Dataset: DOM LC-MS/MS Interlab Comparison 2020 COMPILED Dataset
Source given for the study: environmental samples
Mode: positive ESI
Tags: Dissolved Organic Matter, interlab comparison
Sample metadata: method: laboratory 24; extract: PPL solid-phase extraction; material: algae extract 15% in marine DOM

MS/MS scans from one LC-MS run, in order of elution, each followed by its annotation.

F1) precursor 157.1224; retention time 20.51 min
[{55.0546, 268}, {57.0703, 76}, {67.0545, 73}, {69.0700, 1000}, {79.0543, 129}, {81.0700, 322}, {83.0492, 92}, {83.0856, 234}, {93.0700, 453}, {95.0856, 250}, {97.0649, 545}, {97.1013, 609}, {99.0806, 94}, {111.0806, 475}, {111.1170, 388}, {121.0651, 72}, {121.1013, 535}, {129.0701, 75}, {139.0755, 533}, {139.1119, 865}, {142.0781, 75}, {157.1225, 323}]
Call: Composition C9H17O2+; not identified further. (p = 1.00).
Peak formulas, by exact mass: 55.0546 C4H7+; 57.0703 C4H9+; 67.0545 C5H7+ (loss of C4H10O2); 69.0700 C5H9+ (loss of C4H8O2); 79.0543 C6H7+ (loss of C3H10O2); 81.0700 C6H9+ (loss of C3H8O2); 83.0492 C5H7O+ (loss of C4H10O); 83.0856 C6H11+ (loss of C3H6O2); 93.0700 C7H9+ (loss of C2H8O2); 95.0856 C7H11+ (loss of C2H6O2); 97.0649 C6H9O+ (loss of C3H8O); 97.1013 C7H13+ (loss of C2H4O2); 99.0806 C6H11O+ (loss of C3H6O); 111.0806 C7H11O+ (loss of C2H6O); 111.1170 C8H15+ (loss of CH2O2); 121.1013 C9H13+ (loss of 2 H2O); 139.1119 C9H15O+ (loss of H2O); 157.1225 precursor

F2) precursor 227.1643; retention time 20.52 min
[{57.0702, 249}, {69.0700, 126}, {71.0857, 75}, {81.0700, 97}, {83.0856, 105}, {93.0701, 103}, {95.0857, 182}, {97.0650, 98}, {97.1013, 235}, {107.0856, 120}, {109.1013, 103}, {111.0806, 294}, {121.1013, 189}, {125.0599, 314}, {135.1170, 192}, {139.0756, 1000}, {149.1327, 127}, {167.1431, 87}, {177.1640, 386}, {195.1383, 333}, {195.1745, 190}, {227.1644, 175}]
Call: Composition C13H23O3+; not identified further. (p = 1.00).
Peak formulas, by exact mass: 57.0702 C4H9+; 69.0700 C5H9+; 71.0857 C5H11+; 81.0700 C6H9+; 83.0856 C6H11+; 93.0701 C7H9+; 95.0857 C7H11+; 97.0650 C6H9O+; 97.1013 C7H13+; 107.0856 C8H11+; 109.1013 C8H13+; 111.0806 C7H11O+; 121.1013 C9H13+; 125.0599 C7H9O2+; 135.1170 C10H15+ (loss of C3H8O3); 139.0756 C8H11O2+ (loss of C5H12O); 149.1327 C11H17+ (loss of C2H6O3); 167.1431 C11H19O+ (loss of C2H4O2); 195.1383 C12H19O2+ (loss of CH4O); 227.1644 precursor

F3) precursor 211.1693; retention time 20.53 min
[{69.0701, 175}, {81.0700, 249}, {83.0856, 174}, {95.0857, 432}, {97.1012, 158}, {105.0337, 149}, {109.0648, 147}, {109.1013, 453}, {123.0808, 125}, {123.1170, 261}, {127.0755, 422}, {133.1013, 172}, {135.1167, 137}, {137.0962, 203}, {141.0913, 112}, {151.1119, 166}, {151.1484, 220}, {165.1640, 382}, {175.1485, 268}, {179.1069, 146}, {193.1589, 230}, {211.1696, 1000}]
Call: Composition C13H23O2+; not identified further. (p = 1.00).
Peak formulas, by exact mass: 69.0701 C5H9+; 81.0700 C6H9+; 83.0856 C6H11+; 95.0857 C7H11+; 97.1012 C7H13+; 109.0648 C7H9O+; 109.1013 C8H13+; 123.0808 C8H11O+ (loss of C5H12O); 123.1170 C9H15+ (loss of C4H8O2); 127.0755 C7H11O2+ (loss of C6H12); 133.1013 C10H13+ (loss of C3H10O2); 135.1167 C10H15+ (loss of C3H8O2); 137.0962 C9H13O+ (loss of C4H10O); 141.0913 C8H13O2+ (loss of C5H10); 151.1119 C10H15O+ (loss of C3H8O); 151.1484 C11H19+ (loss of C2H4O2); 165.1640 C12H21+ (loss of CH2O2); 175.1485 C13H19+ (loss of 2 H2O); 193.1589 C13H21O+ (loss of H2O); 211.1696 precursor

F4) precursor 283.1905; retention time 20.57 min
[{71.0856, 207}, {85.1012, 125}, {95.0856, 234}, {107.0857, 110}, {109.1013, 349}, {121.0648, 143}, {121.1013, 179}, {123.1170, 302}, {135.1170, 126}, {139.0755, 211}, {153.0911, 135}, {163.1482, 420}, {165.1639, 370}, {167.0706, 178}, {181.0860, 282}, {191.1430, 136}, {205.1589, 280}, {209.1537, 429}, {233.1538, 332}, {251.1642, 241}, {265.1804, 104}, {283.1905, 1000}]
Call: Ion formula probably C16H27O4+. (p = 0.89).
Peak formulas, by exact mass: 71.0856 C5H11+; 85.1012 C6H13+; 95.0856 C7H11+; 107.0857 C8H11+; 109.1013 C8H13+; 121.0648 C8H9O+; 121.1013 C9H13+; 123.1170 C9H15+; 135.1170 C10H15+; 139.0755 C8H11O2+; 153.0911 C9H13O2+; 163.1482 C12H19+; 165.1639 C12H21+; 167.0706 C9H11O3+; 181.0860 C10H13O3+; 191.1430 C13H19O+ (loss of C3H8O3); 205.1589 C14H21O+ (loss of C2H6O3); 209.1537 C13H21O2+ (loss of C3H6O2); 233.1538 C15H21O2+ (loss of CH6O2); 251.1642 C15H23O3+ (loss of CH4O); 265.1804 C16H25O3+ (loss of H2O); 283.1905 precursor

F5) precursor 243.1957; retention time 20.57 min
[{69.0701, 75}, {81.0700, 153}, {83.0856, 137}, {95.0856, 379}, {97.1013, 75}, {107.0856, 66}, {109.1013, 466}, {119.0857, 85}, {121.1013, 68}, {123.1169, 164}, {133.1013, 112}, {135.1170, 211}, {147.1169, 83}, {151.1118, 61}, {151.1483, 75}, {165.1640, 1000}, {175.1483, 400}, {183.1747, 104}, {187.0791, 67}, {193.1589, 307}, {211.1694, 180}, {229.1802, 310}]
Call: Likely formula C14H26O3 ([M+H]+, ion C14H27O3+). (p = 0.97).
Structure candidates for C14H26O3 [M+H]+, most likely first: methyl 11-oxotridecanoate, CCC(=O)CCCCCCCCCC(=O)OC: 13%; something else: 87%
Peak formulas, by exact mass: 69.0701 C5H9+; 81.0700 C6H9+; 83.0856 C6H11+; 95.0856 C7H11+; 97.1013 C7H13+; 107.0856 C8H11+; 109.1013 C8H13+; 119.0857 C9H11+; 121.1013 C9H13+; 123.1169 C9H15+; 133.1013 C10H13+; 147.1169 C11H15+ (loss of C3H12O3); 151.1483 C11H19+ (loss of C3H8O3); 165.1640 C12H21+ (loss of C2H6O3); 175.1483 C13H19+ (loss of CH8O3); 183.1747 C12H23O+ (loss of C2H4O2); 193.1589 C13H21O+ (loss of CH6O2); 211.1694 C13H23O2+ (loss of CH4O); 229.1802 C13H25O3+ (loss of CH2)

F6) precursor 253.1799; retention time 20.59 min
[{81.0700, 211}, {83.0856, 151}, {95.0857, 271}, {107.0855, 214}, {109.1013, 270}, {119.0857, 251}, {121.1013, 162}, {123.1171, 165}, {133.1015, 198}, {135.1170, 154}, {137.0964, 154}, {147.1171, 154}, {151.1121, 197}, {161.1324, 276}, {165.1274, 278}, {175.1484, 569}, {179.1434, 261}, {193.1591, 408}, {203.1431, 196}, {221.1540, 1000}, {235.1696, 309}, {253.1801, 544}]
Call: Composition C15H25O3+; not identified further. (p = 1.00).
Peak formulas, by exact mass: 81.0700 C6H9+; 83.0856 C6H11+; 95.0857 C7H11+; 107.0855 C8H11+; 109.1013 C8H13+; 119.0857 C9H11+; 121.1013 C9H13+; 123.1171 C9H15+; 133.1015 C10H13+; 135.1170 C10H15+; 137.0964 C9H13O+; 147.1171 C11H15+; 151.1121 C10H15O+; 161.1324 C12H17+ (loss of C3H8O3); 165.1274 C11H17O+ (loss of C4H8O2); 175.1484 C13H19+ (loss of C2H6O3); 179.1434 C12H19O+ (loss of C3H6O2); 193.1591 C13H21O+ (loss of C2H4O2); 203.1431 C14H19O+ (loss of CH6O2); 221.1540 C14H21O2+ (loss of CH4O); 235.1696 C15H23O2+ (loss of H2O); 253.1801 precursor

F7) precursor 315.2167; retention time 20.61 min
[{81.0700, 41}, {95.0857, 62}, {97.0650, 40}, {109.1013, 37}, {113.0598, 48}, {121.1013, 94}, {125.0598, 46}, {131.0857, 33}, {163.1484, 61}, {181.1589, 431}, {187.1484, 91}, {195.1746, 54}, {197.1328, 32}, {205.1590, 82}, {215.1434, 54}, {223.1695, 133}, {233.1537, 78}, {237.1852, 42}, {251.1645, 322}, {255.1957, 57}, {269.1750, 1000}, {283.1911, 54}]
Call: Likely formula C17H30O5 ([M+H]+, ion C17H31O5+). (p = 0.94).
Peak formulas, by exact mass: 81.0700 C6H9+; 95.0857 C7H11+; 97.0650 C6H9O+; 113.0598 C6H9O2+; 121.1013 C9H13+; 125.0598 C7H9O2+; 163.1484 C12H19+; 181.1589 C12H21O+; 187.1484 C14H19+; 195.1746 C13H23O+; 205.1590 C14H21O+; 215.1434 C15H19O+; 223.1695 C14H23O2+ (loss of C3H8O3); 233.1537 C15H21O2+ (loss of C2H10O3); 237.1852 C15H25O2+ (loss of C2H6O3); 251.1645 C15H23O3+ (loss of C2H8O2); 255.1957 C15H27O3+ (loss of C2H4O2); 269.1750 C15H25O4+ (loss of C2H6O); 283.1911 C16H27O4+ (loss of CH4O)

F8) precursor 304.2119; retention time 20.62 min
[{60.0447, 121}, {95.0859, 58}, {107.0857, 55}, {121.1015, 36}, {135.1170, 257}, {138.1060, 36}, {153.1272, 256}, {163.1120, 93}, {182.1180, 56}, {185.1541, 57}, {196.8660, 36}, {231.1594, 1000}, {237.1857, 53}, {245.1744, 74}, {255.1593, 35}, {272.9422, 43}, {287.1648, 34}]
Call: Formula only (level 4): C15H29NO5, [M+H]+.
Peak formulas, by exact mass: 60.0447 C2H6NO+; 95.0859 C7H11+; 107.0857 C8H11+; 135.1170 C10H15+; 153.1272 C10H17O+; 163.1120 C11H15O+; 185.1541 C11H21O2+; 231.1594 C12H23O4+ (loss of C3H7NO); 245.1744 C13H25O4+ (loss of C2H5NO)

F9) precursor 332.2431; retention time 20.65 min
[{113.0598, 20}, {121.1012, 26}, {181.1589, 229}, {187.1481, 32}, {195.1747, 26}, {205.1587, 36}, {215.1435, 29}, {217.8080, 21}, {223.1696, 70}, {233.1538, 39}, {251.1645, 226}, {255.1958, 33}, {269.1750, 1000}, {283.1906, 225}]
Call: Composition C17H34NO5+; not identified further. (p = 1.00).
Peak formulas, by exact mass: 181.1589 C12H21O+; 223.1696 C14H23O2+; 251.1645 C15H23O3+ (loss of C2H11NO2); 269.1750 C15H25O4+ (loss of C2H9NO); 283.1906 C16H27O4+ (loss of CH7NO)

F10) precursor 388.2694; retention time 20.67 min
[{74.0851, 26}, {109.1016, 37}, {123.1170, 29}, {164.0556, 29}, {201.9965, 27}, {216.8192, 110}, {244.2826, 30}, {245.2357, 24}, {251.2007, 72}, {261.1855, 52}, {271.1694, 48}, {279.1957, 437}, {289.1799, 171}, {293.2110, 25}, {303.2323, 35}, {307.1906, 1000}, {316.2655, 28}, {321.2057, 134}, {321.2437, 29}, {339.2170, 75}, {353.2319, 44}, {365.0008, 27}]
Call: Likely formula C20H34O6 ([M+NH4]+, ion C20H38NO6+). (p = 0.95).
Peak formulas, by exact mass: 251.2007 C16H27O2+; 261.1855 C17H25O2+; 271.1694 C18H23O2+; 279.1957 C17H27O3+; 289.1799 C18H25O3+ (loss of C2H13NO3); 307.1906 C18H27O4+ (loss of C2H11NO2); 321.2057 C19H29O4+ (loss of CH9NO2); 339.2170 C19H31O5+ (loss of CH7NO); 353.2319 C20H33O5+ (loss of H2O + NH3)

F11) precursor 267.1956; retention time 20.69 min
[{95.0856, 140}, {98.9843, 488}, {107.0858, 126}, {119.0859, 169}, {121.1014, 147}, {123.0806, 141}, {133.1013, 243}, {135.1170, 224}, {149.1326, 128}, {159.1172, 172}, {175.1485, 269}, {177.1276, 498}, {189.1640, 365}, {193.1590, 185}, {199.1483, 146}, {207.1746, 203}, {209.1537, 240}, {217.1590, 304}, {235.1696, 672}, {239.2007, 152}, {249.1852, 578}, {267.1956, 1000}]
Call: Composition C16H27O3+; not identified further. (p = 1.00).
Peak formulas, by exact mass: 95.0856 C7H11+; 107.0858 C8H11+; 119.0859 C9H11+; 121.1014 C9H13+; 123.0806 C8H11O+; 133.1013 C10H13+; 135.1170 C10H15+; 149.1326 C11H17+; 175.1485 C13H19+ (loss of C3H8O3); 177.1276 C12H17O+ (loss of C4H10O2); 189.1640 C14H21+ (loss of C2H6O3); 193.1590 C13H21O+ (loss of C3H6O2); 199.1483 C15H19+ (loss of CH8O3); 207.1746 C14H23O+ (loss of C2H4O2); 209.1537 C13H21O2+ (loss of C3H6O); 217.1590 C15H21O+ (loss of CH6O2); 235.1696 C15H23O2+ (loss of CH4O); 239.2007 C15H27O2+ (loss of CO); 249.1852 C16H25O2+ (loss of H2O); 267.1956 precursor

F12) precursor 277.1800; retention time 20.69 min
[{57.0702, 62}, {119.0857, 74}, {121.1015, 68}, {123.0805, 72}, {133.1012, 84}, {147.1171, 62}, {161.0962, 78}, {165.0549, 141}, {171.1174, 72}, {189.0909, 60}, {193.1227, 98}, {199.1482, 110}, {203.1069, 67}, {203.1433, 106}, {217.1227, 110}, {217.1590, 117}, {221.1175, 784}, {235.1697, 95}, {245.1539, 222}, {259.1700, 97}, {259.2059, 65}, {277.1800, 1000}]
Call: Composition C17H25O3+; not identified further. (p = 0.98).
Peak formulas, by exact mass: 57.0702 C4H9+; 119.0857 C9H11+; 121.1015 C9H13+; 123.0805 C8H11O+; 133.1012 C10H13+; 147.1171 C11H15+; 161.0962 C11H13O+; 165.0549 C9H9O3+; 171.1174 C13H15+; 189.0909 C12H13O2+ (loss of C5H12O); 193.1227 C12H17O2+ (loss of C5H8O); 199.1482 C15H19+ (loss of C2H6O3); 203.1069 C13H15O2+ (loss of C4H10O); 203.1433 C14H19O+ (loss of C3H6O2); 217.1227 C14H17O2+ (loss of C3H8O); 217.1590 C15H21O+ (loss of C2H4O2); 221.1175 C13H17O3+ (loss of C4H8); 235.1697 C15H23O2+ (loss of C2H2O); 245.1539 C16H21O2+ (loss of CH4O); 259.1700 C17H23O2+ (loss of H2O); 277.1800 precursor

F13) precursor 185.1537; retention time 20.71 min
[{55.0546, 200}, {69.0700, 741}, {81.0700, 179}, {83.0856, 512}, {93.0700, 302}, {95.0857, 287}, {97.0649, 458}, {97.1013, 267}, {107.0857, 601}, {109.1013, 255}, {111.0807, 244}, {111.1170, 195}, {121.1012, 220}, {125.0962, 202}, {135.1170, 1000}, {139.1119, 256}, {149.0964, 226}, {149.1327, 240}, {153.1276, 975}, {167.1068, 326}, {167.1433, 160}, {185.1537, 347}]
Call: Likely formula C11H20O2 ([M+H]+, ion C11H21O2+). (p = 0.90).
Peak formulas, by exact mass: 55.0546 C4H7+; 69.0700 C5H9+; 81.0700 C6H9+; 83.0856 C6H11+; 93.0700 C7H9+ (loss of C4H12O2); 95.0857 C7H11+ (loss of C4H10O2); 97.0649 C6H9O+ (loss of C5H12O); 97.1013 C7H13+ (loss of C4H8O2); 107.0857 C8H11+ (loss of C3H10O2); 109.1013 C8H13+ (loss of C3H8O2); 111.0807 C7H11O+ (loss of C4H10O); 111.1170 C8H15+ (loss of C3H6O2); 121.1012 C9H13+ (loss of C2H8O2); 125.0962 C8H13O+ (loss of C3H8O); 135.1170 C10H15+ (loss of CH6O2); 139.1119 C9H15O+ (loss of C2H6O); 149.1327 C11H17+ (loss of 2 H2O); 153.1276 C10H17O+ (loss of CH4O); 167.1433 C11H19O+ (loss of H2O); 185.1537 precursor

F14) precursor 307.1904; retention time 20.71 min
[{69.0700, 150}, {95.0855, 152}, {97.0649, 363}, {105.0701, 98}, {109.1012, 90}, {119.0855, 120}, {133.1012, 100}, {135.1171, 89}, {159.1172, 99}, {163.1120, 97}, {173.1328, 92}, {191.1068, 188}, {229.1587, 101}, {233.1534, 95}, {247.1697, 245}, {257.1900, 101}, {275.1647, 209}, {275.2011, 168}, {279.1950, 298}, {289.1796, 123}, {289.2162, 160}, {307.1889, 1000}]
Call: Composition C18H27O4+; not identified further. (p = 0.99).
Peak formulas, by exact mass: 69.0700 C5H9+; 95.0855 C7H11+; 97.0649 C6H9O+; 105.0701 C8H9+; 109.1012 C8H13+; 119.0855 C9H11+; 133.1012 C10H13+; 135.1171 C10H15+; 159.1172 C12H15+; 163.1120 C11H15O+; 173.1328 C13H17+; 191.1068 C12H15O2+; 229.1587 C16H21O+ (loss of C2H6O3); 233.1534 C15H21O2+ (loss of C3H6O2); 247.1697 C16H23O2+ (loss of C2H4O2); 275.1647 C17H23O3+ (loss of CH4O); 279.1950 C17H27O3+ (loss of CO); 289.1796 C18H25O3+ (loss of H2O); 307.1889 precursor

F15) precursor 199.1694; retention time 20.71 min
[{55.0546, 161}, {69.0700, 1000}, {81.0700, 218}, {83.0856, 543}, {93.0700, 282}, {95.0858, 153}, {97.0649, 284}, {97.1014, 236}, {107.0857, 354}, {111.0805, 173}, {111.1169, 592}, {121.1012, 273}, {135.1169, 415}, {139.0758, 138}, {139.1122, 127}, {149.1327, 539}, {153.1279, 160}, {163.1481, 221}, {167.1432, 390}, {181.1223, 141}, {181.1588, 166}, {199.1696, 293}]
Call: Likely formula C12H22O2 ([M+H]+, ion C12H23O2+). (p = 0.84).
Peak formulas, by exact mass: 55.0546 C4H7+; 69.0700 C5H9+; 81.0700 C6H9+; 83.0856 C6H11+; 93.0700 C7H9+; 95.0858 C7H11+; 97.0649 C6H9O+; 97.1014 C7H13+; 107.0857 C8H11+ (loss of C4H12O2); 111.0805 C7H11O+ (loss of C5H12O); 111.1169 C8H15+ (loss of C4H8O2); 121.1012 C9H13+ (loss of C3H10O2); 135.1169 C10H15+ (loss of C2H8O2); 139.1122 C9H15O+ (loss of C3H8O); 149.1327 C11H17+ (loss of CH6O2); 153.1279 C10H17O+ (loss of C2H6O); 163.1481 C12H19+ (loss of 2 H2O); 167.1432 C11H19O+ (loss of CH4O); 181.1588 C12H21O+ (loss of H2O); 199.1696 precursor

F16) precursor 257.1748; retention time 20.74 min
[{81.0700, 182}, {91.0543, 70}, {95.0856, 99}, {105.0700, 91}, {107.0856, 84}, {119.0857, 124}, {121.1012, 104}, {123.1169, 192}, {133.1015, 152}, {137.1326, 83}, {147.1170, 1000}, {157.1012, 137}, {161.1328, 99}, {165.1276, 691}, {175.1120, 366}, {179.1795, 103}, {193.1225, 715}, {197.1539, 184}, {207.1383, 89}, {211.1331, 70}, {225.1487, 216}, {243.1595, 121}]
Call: Likely formula C14H24O4 ([M+H]+, ion C14H25O4+). Class: Fatty Acyls. (p = 0.92).
Structure candidates for C14H24O4 [M+H]+, most likely first: dimethyl (E)-dodec-2-enedioate, COC(=O)C=CCCCCCCCCC(=O)OC: 17%; dimethyl (E)-5,6-dimethyldec-5-enedioate, COC(=O)CCCC(C)=C(C)CCCC(=O)OC: 5%; dimethyl 6-methylideneundecanedioate, C=C(CCCCC(=O)OC)CCCCC(=O)OC: 3%; something else: 75%
Peak formulas, by exact mass: 81.0700 C6H9+; 91.0543 C7H7+; 95.0856 C7H11+; 105.0700 C8H9+; 107.0856 C8H11+; 119.0857 C9H11+; 121.1012 C9H13+; 123.1169 C9H15+; 133.1015 C10H13+; 137.1326 C10H17+; 147.1170 C11H15+; 157.1012 C12H13+; 161.1328 C12H17+ (loss of C2H8O4); 165.1276 C11H17O+ (loss of C3H8O3); 175.1120 C12H15O+ (loss of C2H10O3); 179.1795 C13H23+ (loss of CH2O4); 193.1225 C12H17O2+ (loss of C2H8O2); 197.1539 C12H21O2+ (loss of C2H4O2); 207.1383 C13H19O2+ (loss of CH6O2); 211.1331 C12H19O3+ (loss of C2H6O); 225.1487 C13H21O3+ (loss of CH4O); 243.1595 C13H23O4+ (loss of CH2)

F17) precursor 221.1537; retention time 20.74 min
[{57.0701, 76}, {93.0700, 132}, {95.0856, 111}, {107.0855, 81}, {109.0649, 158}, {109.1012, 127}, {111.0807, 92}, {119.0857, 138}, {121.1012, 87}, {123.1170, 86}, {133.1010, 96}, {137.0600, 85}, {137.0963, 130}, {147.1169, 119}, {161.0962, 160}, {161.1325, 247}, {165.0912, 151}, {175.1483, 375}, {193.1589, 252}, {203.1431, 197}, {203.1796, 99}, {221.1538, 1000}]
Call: Composition C14H21O2+; not identified further. (p = 1.00).
Peak formulas, by exact mass: 57.0701 C4H9+; 93.0700 C7H9+; 95.0856 C7H11+; 107.0855 C8H11+; 109.0649 C7H9O+; 109.1012 C8H13+; 111.0807 C7H11O+; 119.0857 C9H11+; 121.1012 C9H13+; 123.1170 C9H15+ (loss of C5H6O2); 133.1010 C10H13+ (loss of C4H8O2); 137.0600 C8H9O2+ (loss of C6H12); 137.0963 C9H13O+ (loss of C5H8O); 147.1169 C11H15+ (loss of C3H6O2); 161.0962 C11H13O+ (loss of C3H8O); 161.1325 C12H17+ (loss of C2H4O2); 165.0912 C10H13O2+ (loss of C4H8); 175.1483 C13H19+ (loss of CH2O2); 193.1589 C13H21O+ (loss of CO); 203.1431 C14H19O+ (loss of H2O); 221.1538 precursor

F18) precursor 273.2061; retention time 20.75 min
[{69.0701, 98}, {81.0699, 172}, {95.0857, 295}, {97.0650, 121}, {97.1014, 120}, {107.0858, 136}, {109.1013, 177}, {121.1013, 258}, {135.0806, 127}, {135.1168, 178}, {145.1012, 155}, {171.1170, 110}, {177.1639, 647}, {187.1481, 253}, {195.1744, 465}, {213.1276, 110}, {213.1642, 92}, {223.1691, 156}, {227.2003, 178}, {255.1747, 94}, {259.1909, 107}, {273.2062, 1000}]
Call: Composition C15H29O4+; not identified further. Class: Fatty Acyls. (p = 1.00).
Peak formulas, by exact mass: 69.0701 C5H9+; 81.0699 C6H9+; 95.0857 C7H11+; 97.0650 C6H9O+; 97.1014 C7H13+; 107.0858 C8H11+; 109.1013 C8H13+; 121.1013 C9H13+; 135.0806 C9H11O+; 135.1168 C10H15+; 145.1012 C11H13+; 171.1170 C13H15+; 177.1639 C13H21+ (loss of C2H8O4); 187.1481 C14H19+ (loss of CH10O4); 195.1744 C13H23O+ (loss of C2H6O3); 223.1691 C14H23O2+ (loss of CH6O2); 227.2003 C14H27O2+ (loss of CH2O2); 259.1909 C14H27O4+ (loss of CH2); 273.2062 precursor

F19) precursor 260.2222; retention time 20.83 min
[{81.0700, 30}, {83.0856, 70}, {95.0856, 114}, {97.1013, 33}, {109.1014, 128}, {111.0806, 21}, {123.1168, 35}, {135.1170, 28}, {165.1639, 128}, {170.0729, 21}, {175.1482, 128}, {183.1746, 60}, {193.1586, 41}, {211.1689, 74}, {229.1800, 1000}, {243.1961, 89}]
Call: Composition C14H30NO3+; not identified further. Class: Fatty Acyls. (p = 1.00).
Peak formulas, by exact mass: 83.0856 C6H11+; 95.0856 C7H11+; 109.1014 C8H13+; 165.1639 C12H21+ (loss of C2H9NO3); 175.1482 C13H19+ (loss of CH11NO3); 183.1746 C12H23O+ (loss of C2H7NO2); 193.1586 C13H21O+ (loss of CH9NO2); 211.1689 C13H23O2+ (loss of CH7NO); 229.1800 C13H25O3+ (loss of CH5N); 243.1961 C14H27O3+ (loss of NH3)

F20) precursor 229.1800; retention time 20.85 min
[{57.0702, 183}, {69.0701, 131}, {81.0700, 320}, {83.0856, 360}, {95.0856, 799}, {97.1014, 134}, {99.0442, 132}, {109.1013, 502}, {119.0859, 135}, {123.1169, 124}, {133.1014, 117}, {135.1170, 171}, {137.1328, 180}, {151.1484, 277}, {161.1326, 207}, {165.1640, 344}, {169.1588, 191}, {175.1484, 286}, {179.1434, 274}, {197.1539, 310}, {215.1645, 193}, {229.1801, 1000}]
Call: Composition C13H25O3+; not identified further. (p = 1.00).
Peak formulas, by exact mass: 57.0702 C4H9+; 69.0701 C5H9+; 81.0700 C6H9+; 83.0856 C6H11+; 95.0856 C7H11+; 97.1014 C7H13+; 99.0442 C5H7O2+; 109.1013 C8H13+; 119.0859 C9H11+; 123.1169 C9H15+; 133.1014 C10H13+ (loss of C3H12O3); 135.1170 C10H15+ (loss of C3H10O3); 137.1328 C10H17+ (loss of C3H8O3); 151.1484 C11H19+ (loss of C2H6O3); 161.1326 C12H17+ (loss of CH8O3); 165.1640 C12H21+ (loss of CH2O2 + H2O); 169.1588 C11H21O+ (loss of C2H4O2); 175.1484 C13H19+ (loss of 3 H2O); 179.1434 C12H19O+ (loss of CH6O2); 197.1539 C12H21O2+ (loss of CH4O); 215.1645 C12H23O3+ (loss of CH2); 229.1801 precursor
